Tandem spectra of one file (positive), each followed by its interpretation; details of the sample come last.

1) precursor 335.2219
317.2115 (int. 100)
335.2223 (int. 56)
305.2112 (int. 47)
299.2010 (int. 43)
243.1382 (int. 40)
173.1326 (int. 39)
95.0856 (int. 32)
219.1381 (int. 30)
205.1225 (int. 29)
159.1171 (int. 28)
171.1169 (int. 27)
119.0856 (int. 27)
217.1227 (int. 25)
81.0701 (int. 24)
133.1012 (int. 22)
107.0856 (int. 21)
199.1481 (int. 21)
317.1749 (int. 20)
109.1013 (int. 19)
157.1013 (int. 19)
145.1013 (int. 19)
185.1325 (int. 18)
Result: C20H31O4+; most likely C20H30O4 as [M+H]+. No structure assigned. (p = 0.82). Observed at 494 s.
Peaks: m/z 335.2223 C20H31O4+ (precursor); m/z 317.2115 C20H29O3+; m/z 305.2112 C19H29O3+; m/z 299.2010 C20H27O2+; m/z 219.1381 C14H19O2+; m/z 217.1227 C14H17O2+; m/z 205.1225 C13H17O2+; m/z 199.1481 C15H19+; m/z 185.1325 C14H17+; m/z 173.1326 C13H17+; m/z 171.1169 C13H15+; m/z 159.1171 C12H15+; m/z 157.1013 C12H13+; m/z 145.1013 C11H13+; m/z 133.1012 C10H13+; m/z 119.0856 C9H11+; m/z 109.1013 C8H13+; m/z 107.0856 C8H11+; m/z 95.0856 C7H11+; m/z 81.0701 C6H9+

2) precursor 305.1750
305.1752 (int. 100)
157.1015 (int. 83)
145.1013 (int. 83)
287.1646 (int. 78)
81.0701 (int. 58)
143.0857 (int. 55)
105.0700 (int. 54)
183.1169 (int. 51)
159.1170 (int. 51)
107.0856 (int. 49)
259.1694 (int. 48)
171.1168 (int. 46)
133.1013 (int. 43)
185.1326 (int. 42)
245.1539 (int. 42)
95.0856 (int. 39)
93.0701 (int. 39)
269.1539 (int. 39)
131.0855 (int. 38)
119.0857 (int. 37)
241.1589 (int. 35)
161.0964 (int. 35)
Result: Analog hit: Damsin | C=C1C(=O)OC2C1CCC(C)C1CCC(=O)C12C | [M+H]+ | delta +56.0262 | +C3H4O. Likely C18H24O4, observed as [M+H]+. The link is tentative. Observed at 494 s.
Peaks: m/z 305.1752 C18H25O4+ (precursor); m/z 287.1646 C18H23O3+; m/z 269.1539 C18H21O2+; m/z 259.1694 C17H23O2+; m/z 245.1539 C16H21O2+; m/z 241.1589 C17H21O+; m/z 185.1326 C14H17+; m/z 171.1168 C13H15+; m/z 161.0964 C11H13O+; m/z 159.1170 C12H15+; m/z 157.1015 C12H13+; m/z 145.1013 C11H13+; m/z 143.0857 C11H11+; m/z 133.1013 C10H13+; m/z 131.0855 C10H11+; m/z 119.0857 C9H11+; m/z 107.0856 C8H11+; m/z 105.0700 C8H9+; m/z 95.0856 C7H11+; m/z 93.0701 C7H9+; m/z 81.0701 C6H9+

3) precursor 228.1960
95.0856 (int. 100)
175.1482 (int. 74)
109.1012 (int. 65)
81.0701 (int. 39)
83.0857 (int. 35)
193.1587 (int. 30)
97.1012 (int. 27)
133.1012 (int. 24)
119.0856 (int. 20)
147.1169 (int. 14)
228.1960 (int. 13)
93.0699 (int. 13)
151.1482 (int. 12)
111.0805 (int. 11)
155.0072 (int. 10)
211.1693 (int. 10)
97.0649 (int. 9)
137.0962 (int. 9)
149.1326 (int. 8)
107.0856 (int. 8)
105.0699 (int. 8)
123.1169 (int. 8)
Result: Ion formula C13H26NO2+; adduct and structure open. Class: Fatty Acyls. (p = 1.00). Observed at 495 s.
Peaks: m/z 228.1960 C13H26NO2+ (precursor); m/z 211.1693 C13H23O2+; m/z 193.1587 C13H21O+; m/z 175.1482 C13H19+; m/z 151.1482 C11H19+; m/z 149.1326 C11H17+; m/z 147.1169 C11H15+; m/z 133.1012 C10H13+; m/z 123.1169 C9H15+; m/z 119.0856 C9H11+; m/z 111.0805 C7H11O+; m/z 109.1012 C8H13+; m/z 107.0856 C8H11+; m/z 105.0699 C8H9+; m/z 97.1012 C7H13+; m/z 97.0649 C6H9O+; m/z 95.0856 C7H11+; m/z 93.0699 C7H9+; m/z 83.0857 C6H11+; m/z 81.0701 C6H9+

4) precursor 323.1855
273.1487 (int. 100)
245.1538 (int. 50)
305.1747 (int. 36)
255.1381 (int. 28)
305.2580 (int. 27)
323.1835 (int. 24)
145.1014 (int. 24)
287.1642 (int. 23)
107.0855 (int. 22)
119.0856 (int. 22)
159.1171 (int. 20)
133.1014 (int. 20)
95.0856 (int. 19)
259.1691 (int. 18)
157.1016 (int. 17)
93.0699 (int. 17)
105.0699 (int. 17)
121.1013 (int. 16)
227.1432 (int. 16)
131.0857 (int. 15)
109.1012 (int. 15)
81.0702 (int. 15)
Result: C18H27O5+; most likely C18H26O5 as [M+H]+. No structure assigned. (p = 0.89). Observed at 496 s.
Peaks: m/z 323.1835 C18H27O5+ (precursor); m/z 305.1747 C18H25O4+; m/z 287.1642 C18H23O3+; m/z 273.1487 C17H21O3+; m/z 259.1691 C17H23O2+; m/z 255.1381 C17H19O2+; m/z 245.1538 C16H21O2+; m/z 227.1432 C16H19O+; m/z 159.1171 C12H15+; m/z 157.1016 C12H13+; m/z 145.1014 C11H13+; m/z 133.1014 C10H13+; m/z 131.0857 C10H11+; m/z 121.1013 C9H13+; m/z 119.0856 C9H11+; m/z 109.1012 C8H13+; m/z 107.0855 C8H11+; m/z 105.0699 C8H9+; m/z 95.0856 C7H11+; m/z 93.0699 C7H9+; m/z 81.0702 C6H9+

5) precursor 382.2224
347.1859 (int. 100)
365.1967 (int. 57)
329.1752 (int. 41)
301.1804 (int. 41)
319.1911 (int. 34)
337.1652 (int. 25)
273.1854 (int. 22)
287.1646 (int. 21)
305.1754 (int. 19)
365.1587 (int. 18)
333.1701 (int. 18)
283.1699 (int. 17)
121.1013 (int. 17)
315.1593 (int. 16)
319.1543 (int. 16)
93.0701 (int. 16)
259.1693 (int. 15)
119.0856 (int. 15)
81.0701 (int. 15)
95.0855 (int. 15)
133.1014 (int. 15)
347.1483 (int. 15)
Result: C20H32NO6+; most likely C20H28O6 as [M+NH4]+. No structure assigned. (p = 0.98). Observed at 497 s.
Peaks: m/z 365.1967 C20H29O6+; m/z 347.1859 C20H27O5+; m/z 337.1652 C18H25O6+; m/z 333.1701 C19H25O5+; m/z 329.1752 C20H25O4+; m/z 319.1911 C19H27O4+; m/z 319.1543 C18H23O5+; m/z 315.1593 C19H23O4+; m/z 305.1754 C18H25O4+; m/z 301.1804 C19H25O3+; m/z 287.1646 C18H23O3+; m/z 283.1699 C19H23O2+; m/z 273.1854 C18H25O2+; m/z 259.1693 C17H23O2+; m/z 133.1014 C10H13+; m/z 121.1013 C9H13+; m/z 119.0856 C9H11+; m/z 95.0855 C7H11+; m/z 93.0701 C7H9+; m/z 81.0701 C6H9+

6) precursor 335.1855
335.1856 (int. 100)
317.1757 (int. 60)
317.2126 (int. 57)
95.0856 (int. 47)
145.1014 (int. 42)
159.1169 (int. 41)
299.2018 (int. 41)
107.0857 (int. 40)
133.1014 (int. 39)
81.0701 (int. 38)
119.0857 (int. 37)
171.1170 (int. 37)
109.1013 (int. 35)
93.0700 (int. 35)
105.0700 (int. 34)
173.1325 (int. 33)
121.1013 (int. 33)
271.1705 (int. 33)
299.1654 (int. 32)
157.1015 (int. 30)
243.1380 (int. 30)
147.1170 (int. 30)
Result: Ion formula C19H27O5+; adduct and structure open. (p = 0.99). Observed at 498 s.
Peaks: m/z 335.1856 C19H27O5+ (precursor); m/z 317.1757 C19H25O4+; m/z 299.1654 C19H23O3+; m/z 271.1705 C18H23O2+; m/z 243.1380 C16H19O2+; m/z 173.1325 C13H17+; m/z 171.1170 C13H15+; m/z 159.1169 C12H15+; m/z 157.1015 C12H13+; m/z 147.1170 C11H15+; m/z 145.1014 C11H13+; m/z 133.1014 C10H13+; m/z 121.1013 C9H13+; m/z 119.0857 C9H11+; m/z 109.1013 C8H13+; m/z 107.0857 C8H11+; m/z 105.0700 C8H9+; m/z 95.0856 C7H11+; m/z 93.0700 C7H9+; m/z 81.0701 C6H9+

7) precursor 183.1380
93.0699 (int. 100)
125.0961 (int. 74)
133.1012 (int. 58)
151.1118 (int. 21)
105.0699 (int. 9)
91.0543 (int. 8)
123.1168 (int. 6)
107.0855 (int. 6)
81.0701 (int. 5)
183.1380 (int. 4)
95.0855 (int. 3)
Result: Ion formula C11H19O2+; adduct and structure open. (p = 1.00). Observed at 498 s.
Peaks: m/z 183.1380 C11H19O2+ (precursor); m/z 151.1118 C10H15O+; m/z 133.1012 C10H13+; m/z 125.0961 C8H13O+; m/z 123.1168 C9H15+; m/z 107.0855 C8H11+; m/z 105.0699 C8H9+; m/z 93.0699 C7H9+; m/z 91.0543 C7H7+; m/z 81.0701 C6H9+

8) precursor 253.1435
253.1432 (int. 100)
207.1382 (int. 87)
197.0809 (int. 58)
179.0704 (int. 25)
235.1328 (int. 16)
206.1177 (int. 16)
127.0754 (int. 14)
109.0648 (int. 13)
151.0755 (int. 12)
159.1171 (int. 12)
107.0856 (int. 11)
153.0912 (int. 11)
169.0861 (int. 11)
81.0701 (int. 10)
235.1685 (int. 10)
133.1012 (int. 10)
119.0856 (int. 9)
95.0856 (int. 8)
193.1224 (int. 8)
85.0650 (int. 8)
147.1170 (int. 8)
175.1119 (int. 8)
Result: C14H21O4+; most likely C14H20O4 as [M+H]+. No structure assigned. (p = 0.91). Observed at 498 s.
Peaks: m/z 253.1432 C14H21O4+ (precursor); m/z 235.1328 C14H19O3+; m/z 207.1382 C13H19O2+; m/z 197.0809 C10H13O4+; m/z 193.1224 C12H17O2+; m/z 179.0704 C10H11O3+; m/z 175.1119 C12H15O+; m/z 169.0861 C9H13O3+; m/z 159.1171 C12H15+; m/z 153.0912 C9H13O2+; m/z 151.0755 C9H11O2+; m/z 147.1170 C11H15+; m/z 133.1012 C10H13+; m/z 127.0754 C7H11O2+; m/z 119.0856 C9H11+; m/z 109.0648 C7H9O+; m/z 107.0856 C8H11+; m/z 95.0856 C7H11+; m/z 85.0650 C5H9O+; m/z 81.0701 C6H9+

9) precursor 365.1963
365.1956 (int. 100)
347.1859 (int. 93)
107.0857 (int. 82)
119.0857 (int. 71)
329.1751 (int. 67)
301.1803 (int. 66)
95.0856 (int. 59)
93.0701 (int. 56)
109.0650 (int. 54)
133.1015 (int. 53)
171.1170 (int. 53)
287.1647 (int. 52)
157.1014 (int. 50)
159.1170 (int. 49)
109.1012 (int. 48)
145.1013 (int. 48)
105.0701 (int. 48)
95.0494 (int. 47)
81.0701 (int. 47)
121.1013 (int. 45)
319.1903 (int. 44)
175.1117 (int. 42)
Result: Ion formula C20H29O6+; adduct and structure open. (p = 1.00). Observed at 499 s.
Peaks: m/z 365.1956 C20H29O6+ (precursor); m/z 347.1859 C20H27O5+; m/z 329.1751 C20H25O4+; m/z 319.1903 C19H27O4+; m/z 301.1803 C19H25O3+; m/z 287.1647 C18H23O3+; m/z 175.1117 C12H15O+; m/z 171.1170 C13H15+; m/z 159.1170 C12H15+; m/z 157.1014 C12H13+; m/z 145.1013 C11H13+; m/z 133.1015 C10H13+; m/z 121.1013 C9H13+; m/z 119.0857 C9H11+; m/z 109.1012 C8H13+; m/z 109.0650 C7H9O+; m/z 107.0857 C8H11+; m/z 105.0701 C8H9+; m/z 95.0856 C7H11+; m/z 95.0494 C6H7O+; m/z 93.0701 C7H9+; m/z 81.0701 C6H9+

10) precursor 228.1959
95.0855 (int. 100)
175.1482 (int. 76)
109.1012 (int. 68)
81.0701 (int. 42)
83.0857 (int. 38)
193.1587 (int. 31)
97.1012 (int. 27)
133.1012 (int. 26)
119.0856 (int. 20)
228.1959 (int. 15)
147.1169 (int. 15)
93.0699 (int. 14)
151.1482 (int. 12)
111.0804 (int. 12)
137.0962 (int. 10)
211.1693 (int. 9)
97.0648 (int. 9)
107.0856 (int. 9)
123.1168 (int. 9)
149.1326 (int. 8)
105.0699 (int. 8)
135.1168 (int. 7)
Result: Ion formula C13H26NO2+; adduct and structure open. (p = 1.00). Observed at 501 s.
Peaks: m/z 228.1959 C13H26NO2+ (precursor); m/z 211.1693 C13H23O2+; m/z 193.1587 C13H21O+; m/z 175.1482 C13H19+; m/z 151.1482 C11H19+; m/z 149.1326 C11H17+; m/z 147.1169 C11H15+; m/z 135.1168 C10H15+; m/z 133.1012 C10H13+; m/z 123.1168 C9H15+; m/z 119.0856 C9H11+; m/z 111.0804 C7H11O+; m/z 109.1012 C8H13+; m/z 107.0856 C8H11+; m/z 105.0699 C8H9+; m/z 97.1012 C7H13+; m/z 97.0648 C6H9O+; m/z 95.0855 C7H11+; m/z 93.0699 C7H9+; m/z 83.0857 C6H11+; m/z 81.0701 C6H9+

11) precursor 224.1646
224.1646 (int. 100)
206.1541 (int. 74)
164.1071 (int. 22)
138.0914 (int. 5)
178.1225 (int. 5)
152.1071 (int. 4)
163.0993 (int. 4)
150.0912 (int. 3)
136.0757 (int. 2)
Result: C13H22NO2+; most likely C13H21NO2 as [M+H]+. No structure assigned. (p = 0.85). Observed at 502 s.
Peaks: m/z 224.1646 C13H22NO2+ (precursor); m/z 206.1541 C13H20NO+; m/z 178.1225 C11H16NO+; m/z 164.1071 C10H14NO+; m/z 152.1071 C9H14NO+; m/z 138.0914 C8H12NO+

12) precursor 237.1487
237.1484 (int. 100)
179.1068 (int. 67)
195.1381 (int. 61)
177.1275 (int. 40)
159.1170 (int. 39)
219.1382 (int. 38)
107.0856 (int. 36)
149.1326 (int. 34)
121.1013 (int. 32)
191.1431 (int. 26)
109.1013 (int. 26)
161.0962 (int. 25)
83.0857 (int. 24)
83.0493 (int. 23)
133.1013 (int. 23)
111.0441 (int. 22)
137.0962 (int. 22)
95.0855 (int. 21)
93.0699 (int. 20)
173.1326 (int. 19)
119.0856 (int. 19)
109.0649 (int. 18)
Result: C14H21O3+; most likely C14H20O3 as [M+H]+. No structure assigned. (p = 0.78). Observed at 504 s.
Peaks: m/z 237.1484 C14H21O3+ (precursor); m/z 219.1382 C14H19O2+; m/z 195.1381 C12H19O2+; m/z 191.1431 C13H19O+; m/z 179.1068 C11H15O2+; m/z 177.1275 C12H17O+; m/z 173.1326 C13H17+; m/z 161.0962 C11H13O+; m/z 159.1170 C12H15+; m/z 149.1326 C11H17+; m/z 137.0962 C9H13O+; m/z 133.1013 C10H13+; m/z 121.1013 C9H13+; m/z 119.0856 C9H11+; m/z 111.0441 C6H7O2+; m/z 109.1013 C8H13+; m/z 109.0649 C7H9O+; m/z 107.0856 C8H11+; m/z 95.0855 C7H11+; m/z 93.0699 C7H9+; m/z 83.0857 C6H11+; m/z 83.0493 C5H7O+

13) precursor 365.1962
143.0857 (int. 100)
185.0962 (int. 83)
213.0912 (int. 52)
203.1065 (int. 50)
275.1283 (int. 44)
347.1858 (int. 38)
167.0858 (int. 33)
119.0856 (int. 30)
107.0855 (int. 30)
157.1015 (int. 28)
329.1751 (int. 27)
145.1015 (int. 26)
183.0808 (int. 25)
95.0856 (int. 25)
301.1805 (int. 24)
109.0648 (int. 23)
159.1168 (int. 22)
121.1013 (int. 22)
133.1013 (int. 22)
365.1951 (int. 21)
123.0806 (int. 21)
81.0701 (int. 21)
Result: C20H29O6+; most likely C20H28O6 as [M+H]+. No structure assigned. (p = 0.94). Observed at 505 s.
Peaks: m/z 365.1951 C20H29O6+ (precursor); m/z 347.1858 C20H27O5+; m/z 329.1751 C20H25O4+; m/z 301.1805 C19H25O3+; m/z 275.1283 C16H19O4+; m/z 203.1065 C13H15O2+; m/z 185.0962 C13H13O+; m/z 183.0808 C13H11O+; m/z 167.0858 C13H11+; m/z 159.1168 C12H15+; m/z 157.1015 C12H13+; m/z 145.1015 C11H13+; m/z 143.0857 C11H11+; m/z 133.1013 C10H13+; m/z 123.0806 C8H11O+; m/z 121.1013 C9H13+; m/z 119.0856 C9H11+; m/z 109.0648 C7H9O+; m/z 107.0855 C8H11+; m/z 95.0856 C7H11+; m/z 81.0701 C6H9+

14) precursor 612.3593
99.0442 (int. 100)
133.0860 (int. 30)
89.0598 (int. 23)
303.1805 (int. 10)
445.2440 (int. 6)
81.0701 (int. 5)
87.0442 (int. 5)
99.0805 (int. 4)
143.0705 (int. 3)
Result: C28H54NO13+; most likely C28H50O13 as [M+NH4]+. No structure assigned. Class: Carboxylic acids and derivatives. (p = 0.97). Observed at 505 s.
Peaks: m/z 303.1805 C15H27O6+; m/z 133.0860 C6H13O3+; m/z 99.0805 C6H11O+; m/z 99.0442 C5H7O2+; m/z 89.0598 C4H9O2+; m/z 87.0442 C4H7O2+; m/z 81.0701 C6H9+

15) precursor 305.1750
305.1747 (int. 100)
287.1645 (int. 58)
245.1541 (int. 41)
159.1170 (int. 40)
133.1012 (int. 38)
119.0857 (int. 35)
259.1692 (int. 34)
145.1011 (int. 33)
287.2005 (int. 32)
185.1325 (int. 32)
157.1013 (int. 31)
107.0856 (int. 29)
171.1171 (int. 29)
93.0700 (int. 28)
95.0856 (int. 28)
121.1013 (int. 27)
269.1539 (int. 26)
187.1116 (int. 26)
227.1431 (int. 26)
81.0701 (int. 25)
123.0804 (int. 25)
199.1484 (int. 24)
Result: Ion formula C18H25O4+; adduct and structure open. (p = 1.00). Observed at 507 s.
Peaks: m/z 305.1747 C18H25O4+ (precursor); m/z 287.1645 C18H23O3+; m/z 269.1539 C18H21O2+; m/z 259.1692 C17H23O2+; m/z 245.1541 C16H21O2+; m/z 227.1431 C16H19O+; m/z 199.1484 C15H19+; m/z 187.1116 C13H15O+; m/z 185.1325 C14H17+; m/z 171.1171 C13H15+; m/z 159.1170 C12H15+; m/z 157.1013 C12H13+; m/z 145.1011 C11H13+; m/z 133.1012 C10H13+; m/z 123.0804 C8H11O+; m/z 121.1013 C9H13+; m/z 119.0857 C9H11+; m/z 107.0856 C8H11+; m/z 95.0856 C7H11+; m/z 93.0700 C7H9+; m/z 81.0701 C6H9+

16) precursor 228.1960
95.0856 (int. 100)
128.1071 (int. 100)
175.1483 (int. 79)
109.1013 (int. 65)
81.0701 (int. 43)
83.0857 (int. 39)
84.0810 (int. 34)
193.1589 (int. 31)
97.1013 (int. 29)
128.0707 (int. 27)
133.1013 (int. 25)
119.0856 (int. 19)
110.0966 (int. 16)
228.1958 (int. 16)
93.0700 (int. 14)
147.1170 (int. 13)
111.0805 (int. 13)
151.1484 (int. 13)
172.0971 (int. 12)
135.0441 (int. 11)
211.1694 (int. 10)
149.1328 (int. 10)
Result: Ion formula C13H26NO2+; adduct and structure open. (p = 1.00). Observed at 507 s.
Peaks: m/z 228.1958 C13H26NO2+ (precursor); m/z 211.1694 C13H23O2+; m/z 193.1589 C13H21O+; m/z 175.1483 C13H19+; m/z 151.1484 C11H19+; m/z 149.1328 C11H17+; m/z 147.1170 C11H15+; m/z 133.1013 C10H13+; m/z 128.1071 C7H14NO+; m/z 128.0707 C6H10NO2+; m/z 119.0856 C9H11+; m/z 111.0805 C7H11O+; m/z 110.0966 C7H12N+; m/z 109.1013 C8H13+; m/z 97.1013 C7H13+; m/z 95.0856 C7H11+; m/z 93.0700 C7H9+; m/z 84.0810 C5H10N+; m/z 83.0857 C6H11+; m/z 81.0701 C6H9+

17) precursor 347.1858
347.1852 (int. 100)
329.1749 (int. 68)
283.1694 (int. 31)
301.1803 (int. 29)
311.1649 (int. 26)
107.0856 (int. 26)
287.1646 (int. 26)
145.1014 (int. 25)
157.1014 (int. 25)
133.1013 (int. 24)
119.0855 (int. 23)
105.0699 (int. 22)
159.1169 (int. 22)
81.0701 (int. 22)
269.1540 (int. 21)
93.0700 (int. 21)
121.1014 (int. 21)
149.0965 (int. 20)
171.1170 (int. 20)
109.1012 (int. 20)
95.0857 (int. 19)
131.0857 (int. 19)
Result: Ion formula C20H27O5+; adduct and structure open. (p = 1.00). Observed at 507 s.
Peaks: m/z 347.1852 C20H27O5+ (precursor); m/z 329.1749 C20H25O4+; m/z 311.1649 C20H23O3+; m/z 301.1803 C19H25O3+; m/z 287.1646 C18H23O3+; m/z 283.1694 C19H23O2+; m/z 269.1540 C18H21O2+; m/z 171.1170 C13H15+; m/z 159.1169 C12H15+; m/z 157.1014 C12H13+; m/z 149.0965 C10H13O+; m/z 145.1014 C11H13+; m/z 133.1013 C10H13+; m/z 131.0857 C10H11+; m/z 121.1014 C9H13+; m/z 119.0855 C9H11+; m/z 109.1012 C8H13+; m/z 107.0856 C8H11+; m/z 105.0699 C8H9+; m/z 95.0857 C7H11+; m/z 93.0700 C7H9+; m/z 81.0701 C6H9+

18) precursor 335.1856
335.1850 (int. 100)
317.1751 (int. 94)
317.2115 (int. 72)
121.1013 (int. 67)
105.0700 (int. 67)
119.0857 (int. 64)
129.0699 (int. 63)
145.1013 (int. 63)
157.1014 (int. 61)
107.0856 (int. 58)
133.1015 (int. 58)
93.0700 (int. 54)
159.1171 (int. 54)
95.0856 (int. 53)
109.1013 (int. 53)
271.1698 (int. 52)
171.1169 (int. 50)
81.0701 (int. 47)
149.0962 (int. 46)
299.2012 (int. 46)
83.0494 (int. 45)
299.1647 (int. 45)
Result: Ion formula C19H27O5+; adduct and structure open. (p = 1.00). Observed at 508 s.
Peaks: m/z 335.1850 C19H27O5+ (precursor); m/z 317.1751 C19H25O4+; m/z 299.1647 C19H23O3+; m/z 271.1698 C18H23O2+; m/z 171.1169 C13H15+; m/z 159.1171 C12H15+; m/z 157.1014 C12H13+; m/z 149.0962 C10H13O+; m/z 145.1013 C11H13+; m/z 133.1015 C10H13+; m/z 129.0699 C10H9+; m/z 121.1013 C9H13+; m/z 119.0857 C9H11+; m/z 109.1013 C8H13+; m/z 107.0856 C8H11+; m/z 105.0700 C8H9+; m/z 95.0856 C7H11+; m/z 93.0700 C7H9+; m/z 83.0494 C5H7O+; m/z 81.0701 C6H9+

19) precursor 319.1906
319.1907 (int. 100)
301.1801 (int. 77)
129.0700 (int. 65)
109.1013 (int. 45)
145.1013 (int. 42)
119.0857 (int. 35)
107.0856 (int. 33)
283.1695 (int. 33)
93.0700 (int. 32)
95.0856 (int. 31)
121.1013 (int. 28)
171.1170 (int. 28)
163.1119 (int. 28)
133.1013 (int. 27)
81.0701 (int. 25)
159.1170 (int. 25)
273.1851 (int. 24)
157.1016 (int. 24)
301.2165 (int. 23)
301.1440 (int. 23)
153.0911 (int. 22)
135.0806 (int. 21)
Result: Ion formula C19H27O4+; adduct and structure open. (p = 1.00). Observed at 508 s.
Peaks: m/z 319.1907 C19H27O4+ (precursor); m/z 301.1801 C19H25O3+; m/z 283.1695 C19H23O2+; m/z 273.1851 C18H25O2+; m/z 171.1170 C13H15+; m/z 163.1119 C11H15O+; m/z 159.1170 C12H15+; m/z 157.1016 C12H13+; m/z 153.0911 C9H13O2+; m/z 145.1013 C11H13+; m/z 135.0806 C9H11O+; m/z 133.1013 C10H13+; m/z 129.0700 C10H9+; m/z 121.1013 C9H13+; m/z 119.0857 C9H11+; m/z 109.1013 C8H13+; m/z 107.0856 C8H11+; m/z 95.0856 C7H11+; m/z 93.0700 C7H9+; m/z 81.0701 C6H9+

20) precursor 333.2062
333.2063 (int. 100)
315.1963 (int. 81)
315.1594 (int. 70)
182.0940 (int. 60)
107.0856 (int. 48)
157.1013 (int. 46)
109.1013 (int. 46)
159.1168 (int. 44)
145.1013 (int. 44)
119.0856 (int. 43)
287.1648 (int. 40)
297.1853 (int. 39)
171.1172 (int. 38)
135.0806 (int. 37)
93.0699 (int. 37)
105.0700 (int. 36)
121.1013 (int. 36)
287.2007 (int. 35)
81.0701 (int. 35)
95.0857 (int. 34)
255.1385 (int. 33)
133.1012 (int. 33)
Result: Ion formula C20H29O4+; adduct and structure open. (p = 1.00). Observed at 509 s.
Peaks: m/z 333.2063 C20H29O4+ (precursor); m/z 315.1963 C20H27O3+; m/z 297.1853 C20H25O2+; m/z 287.2007 C19H27O2+; m/z 287.1648 C18H23O3+; m/z 255.1385 C17H19O2+; m/z 182.0940 C10H14O3+•; m/z 171.1172 C13H15+; m/z 159.1168 C12H15+; m/z 157.1013 C12H13+; m/z 145.1013 C11H13+; m/z 135.0806 C9H11O+; m/z 133.1012 C10H13+; m/z 121.1013 C9H13+; m/z 119.0856 C9H11+; m/z 109.1013 C8H13+; m/z 107.0856 C8H11+; m/z 105.0700 C8H9+; m/z 95.0857 C7H11+; m/z 93.0699 C7H9+; m/z 81.0701 C6H9+

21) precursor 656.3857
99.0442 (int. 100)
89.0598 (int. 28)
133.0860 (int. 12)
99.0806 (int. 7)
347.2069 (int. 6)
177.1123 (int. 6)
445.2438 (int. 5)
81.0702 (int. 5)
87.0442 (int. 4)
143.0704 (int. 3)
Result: C30H58NO14+; most likely C30H54O14 as [M+NH4]+. No structure assigned. (p = 0.99). Observed at 509 s.
Peaks: m/z 347.2069 C17H31O7+; m/z 177.1123 C8H17O4+; m/z 133.0860 C6H13O3+; m/z 99.0806 C6H11O+; m/z 99.0442 C5H7O2+; m/z 89.0598 C4H9O2+; m/z 87.0442 C4H7O2+; m/z 81.0702 C6H9+

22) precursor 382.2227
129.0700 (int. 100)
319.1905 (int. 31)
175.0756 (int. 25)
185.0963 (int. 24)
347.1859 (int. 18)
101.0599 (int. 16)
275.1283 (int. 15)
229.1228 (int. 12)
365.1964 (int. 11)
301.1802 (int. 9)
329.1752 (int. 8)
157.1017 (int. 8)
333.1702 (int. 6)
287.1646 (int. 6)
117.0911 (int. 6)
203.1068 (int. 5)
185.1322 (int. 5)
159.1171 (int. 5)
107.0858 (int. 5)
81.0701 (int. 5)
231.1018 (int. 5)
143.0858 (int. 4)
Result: C20H32NO6+; most likely C20H28O6 as [M+NH4]+. No structure assigned. (p = 0.99). Observed at 510 s.
Peaks: m/z 365.1964 C20H29O6+; m/z 347.1859 C20H27O5+; m/z 333.1702 C19H25O5+; m/z 329.1752 C20H25O4+; m/z 319.1905 C19H27O4+; m/z 301.1802 C19H25O3+; m/z 287.1646 C18H23O3+; m/z 203.1068 C13H15O2+; m/z 185.1322 C14H17+; m/z 185.0963 C13H13O+; m/z 175.0756 C11H11O2+; m/z 159.1171 C12H15+; m/z 157.1017 C12H13+; m/z 143.0858 C11H11+; m/z 129.0700 C10H9+; m/z 117.0911 C6H13O2+; m/z 107.0858 C8H11+; m/z 101.0599 C5H9O2+; m/z 81.0701 C6H9+

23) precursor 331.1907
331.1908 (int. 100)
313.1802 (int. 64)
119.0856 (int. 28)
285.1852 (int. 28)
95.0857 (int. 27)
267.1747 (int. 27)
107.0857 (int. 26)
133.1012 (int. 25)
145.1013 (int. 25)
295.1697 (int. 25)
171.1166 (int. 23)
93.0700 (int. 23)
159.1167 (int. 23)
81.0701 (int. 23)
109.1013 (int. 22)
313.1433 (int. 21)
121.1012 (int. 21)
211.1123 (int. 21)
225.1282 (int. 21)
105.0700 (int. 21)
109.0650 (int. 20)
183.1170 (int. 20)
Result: Ion formula C20H27O4+; adduct and structure open. (p = 1.00). Observed at 510 s.
Peaks: m/z 331.1908 C20H27O4+ (precursor); m/z 313.1802 C20H25O3+; m/z 295.1697 C20H23O2+; m/z 285.1852 C19H25O2+; m/z 267.1747 C19H23O+; m/z 225.1282 C16H17O+; m/z 211.1123 C15H15O+; m/z 183.1170 C14H15+; m/z 171.1166 C13H15+; m/z 159.1167 C12H15+; m/z 145.1013 C11H13+; m/z 133.1012 C10H13+; m/z 121.1012 C9H13+; m/z 119.0856 C9H11+; m/z 109.1013 C8H13+; m/z 109.0650 C7H9O+; m/z 107.0857 C8H11+; m/z 105.0700 C8H9+; m/z 95.0857 C7H11+; m/z 93.0700 C7H9+; m/z 81.0701 C6H9+

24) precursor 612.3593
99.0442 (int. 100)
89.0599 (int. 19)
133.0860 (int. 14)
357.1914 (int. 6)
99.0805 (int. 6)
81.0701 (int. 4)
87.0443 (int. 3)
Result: C28H54NO13+; most likely C28H50O13 as [M+NH4]+. No structure assigned. Class: Carboxylic acids and derivatives. (p = 0.99). Observed at 511 s.
Peaks: m/z 133.0860 C6H13O3+; m/z 99.0805 C6H11O+; m/z 99.0442 C5H7O2+; m/z 89.0599 C4H9O2+

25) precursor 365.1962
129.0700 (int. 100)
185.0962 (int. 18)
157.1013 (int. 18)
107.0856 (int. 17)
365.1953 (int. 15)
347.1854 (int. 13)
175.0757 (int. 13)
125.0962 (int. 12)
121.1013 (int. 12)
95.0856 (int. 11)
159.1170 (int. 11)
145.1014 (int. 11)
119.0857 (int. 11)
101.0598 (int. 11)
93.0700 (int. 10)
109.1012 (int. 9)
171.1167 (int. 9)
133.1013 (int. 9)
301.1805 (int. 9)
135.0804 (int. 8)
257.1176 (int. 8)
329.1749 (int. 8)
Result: C20H29O6+; most likely C20H28O6 as [M+H]+. No structure assigned. (p = 0.95). Observed at 513 s.
Peaks: m/z 365.1953 C20H29O6+ (precursor); m/z 347.1854 C20H27O5+; m/z 329.1749 C20H25O4+; m/z 301.1805 C19H25O3+; m/z 185.0962 C13H13O+; m/z 175.0757 C11H11O2+; m/z 171.1167 C13H15+; m/z 159.1170 C12H15+; m/z 157.1013 C12H13+; m/z 145.1014 C11H13+; m/z 135.0804 C9H11O+; m/z 133.1013 C10H13+; m/z 129.0700 C10H9+; m/z 125.0962 C8H13O+; m/z 121.1013 C9H13+; m/z 119.0857 C9H11+; m/z 109.1012 C8H13+; m/z 107.0856 C8H11+; m/z 101.0598 C5H9O2+; m/z 95.0856 C7H11+; m/z 93.0700 C7H9+

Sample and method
Source given for the study: environmental samples
Mass spectrometer: Q Exactive
Study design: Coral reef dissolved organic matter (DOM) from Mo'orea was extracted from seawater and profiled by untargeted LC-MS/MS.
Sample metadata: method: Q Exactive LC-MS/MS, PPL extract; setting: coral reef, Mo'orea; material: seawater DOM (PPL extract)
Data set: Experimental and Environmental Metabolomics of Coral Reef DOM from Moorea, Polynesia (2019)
